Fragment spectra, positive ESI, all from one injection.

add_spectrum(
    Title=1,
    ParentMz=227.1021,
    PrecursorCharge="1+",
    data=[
    (69.0333,9,"C4H5O+"),
    (70.0650,30,"C4H8N+"),
    (82.0649,9,"C5H8N+"),
    (84.0442,16,"C4H6NO+"),
    (84.0805,11,"C5H10N+"),
    (87.0439,12,"C4H7O2+"),
    (110.0598,9,"C6H8NO+"),
    (116.0704,11,"C5H10NO2+"),
    (123.0552,12,"C6H7N2O+"),
    (167.0702,14,"C9H11O3+ (loss of CH4N2O)"),
    (173.0706,12,"C10H9N2O+ (loss of 3 H2O)"),
    (191.0813,57,"C10H11N2O2+ (loss of 2 H2O)"),
    (209.0924,15,"C10H13N2O3+ (loss of H2O)"),
    (227.1023,100,"C10H15N2O4+ (precursor)")
]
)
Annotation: The ion is C10H15N2O4+. RT = 1.3 min.
Chance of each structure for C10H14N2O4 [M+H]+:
- O=C(O)CCC1C=NC(CCC(=O)O)C=N1 20%
- Cyclo(Pro-Glu), O=C(O)CCC1NC(=O)C2CCCN2C1=O 8%
- Pelopurin B, O=C1N2CCCC2(O)C(=O)N2CCCC12O 7%
- 2,5-bis(2-hydroxyethylamino)cyclohexa-2,5-diene-1,4-dione, O=C1C=C(NCCO)C(=O)C=C1NCCO 3%
- none of these 62%

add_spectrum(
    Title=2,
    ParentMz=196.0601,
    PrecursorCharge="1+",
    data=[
    (80.0493,6,"C5H6N+"),
    (89.0595,14),
    (96.0443,22,"C5H6NO+"),
    (124.0753,7,"C7H10NO+ (loss of C2O3)"),
    (126.0217,22),
    (136.0756,28),
    (137.0593,14,"C8H9O2+ (loss of CHNO2)"),
    (150.0549,19,"C8H8NO2+ (loss of CH2O2)"),
    (151.0622,19,"C8H9NO2+•"),
    (168.1020,18),
    (178.0493,6,"C9H8NO3+ (loss of H2O)"),
    (178.0861,8),
    (179.0697,8),
    (196.0602,100,"C9H10NO4+ (precursor)")
]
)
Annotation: The ion is C9H10NO4+. RT = 1.7 min

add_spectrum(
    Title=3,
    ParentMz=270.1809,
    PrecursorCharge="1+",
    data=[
    (67.0541,4,"C5H7+"),
    (69.0700,4,"C5H9+"),
    (70.0650,12,"C4H8N+"),
    (79.0540,7,"C6H7+"),
    (83.0490,11,"C5H7O+"),
    (90.0548,26,"C3H8NO2+"),
    (93.0697,7,"C7H9+"),
    (95.0854,5,"C7H11+"),
    (132.0766,56,"C4H10N3O2+"),
    (139.1116,24,"C9H15O+"),
    (182.1533,7,"C11H20NO+ (loss of C2H4N2O2)"),
    (224.1755,5,"C12H22N3O+ (loss of CH2O2)"),
    (252.1707,23,"C13H22N3O2+ (loss of H2O)"),
    (270.1806,100,"C13H24N3O3+ (precursor)")
]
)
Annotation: Tentative composition C13H24N3O3+. Likely class: Carboxylic acids and derivatives. RT = 4.1 min

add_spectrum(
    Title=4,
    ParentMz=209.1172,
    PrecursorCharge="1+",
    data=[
    (67.0542,33,"C5H7+"),
    (79.0541,42,"C6H7+"),
    (93.0697,38,"C7H9+"),
    (107.0491,26,"C7H7O+"),
    (107.0853,47,"C8H11+"),
    (121.0645,25,"C8H9O+ (loss of C4H8O2)"),
    (121.1010,34,"C9H13+ (loss of C3H4O3)"),
    (131.0854,96,"C10H11+ (loss of C2H6O3)"),
    (145.1012,39),
    (149.0959,90,"C10H13O+ (loss of C2H4O2)"),
    (163.0583,43),
    (163.1114,34,"C11H15O+ (loss of CH2O2)"),
    (191.1065,65,"C12H15O2+ (loss of H2O)"),
    (209.1171,100,"C12H17O3+ (precursor)")
]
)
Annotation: Level 3: related to the [M+H-H2O]+ ion of Dihydrojasmonic Acid, CCCCCC1C(=O)CCC1CC(=O)O, with +O -H2 (+13.9793 Da). That gives C12H17O3+. The scaffold is a hypothesis. RT = 3.9 min

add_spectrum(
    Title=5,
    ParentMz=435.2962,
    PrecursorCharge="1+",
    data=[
    (58.0653,5,"C3H8N+"),
    (70.0649,7,"C4H8N+"),
    (84.0807,11,"C5H10N+"),
    (98.0962,6,"C6H12N+"),
    (112.1119,19,"C7H14N+"),
    (113.0710,12,"C5H9N2O+"),
    (129.1387,8,"C7H17N2+"),
    (151.0753,7,"C9H11O2+"),
    (155.1175,6,"C8H15N2O+"),
    (163.0747,16,"C10H11O2+"),
    (191.0700,94,"C11H11O3+"),
    (248.1273,8,"C14H18NO3+"),
    (271.2132,10,"C13H27N4O2+"),
    (435.2958,100,"C23H39N4O4+ (precursor)")
]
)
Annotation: Formula C23H38N4O4 ([M+H]+), rings plus double bonds: 7. No structure assigned. RT = 3.0 min

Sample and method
Organism or sample type: Mus musculus
Mass spectrometer: Q Exactive
Extract: 70% methanol
Genotype: wild type
Material: feces
Dataset: BAAT knockout mouse metabolome
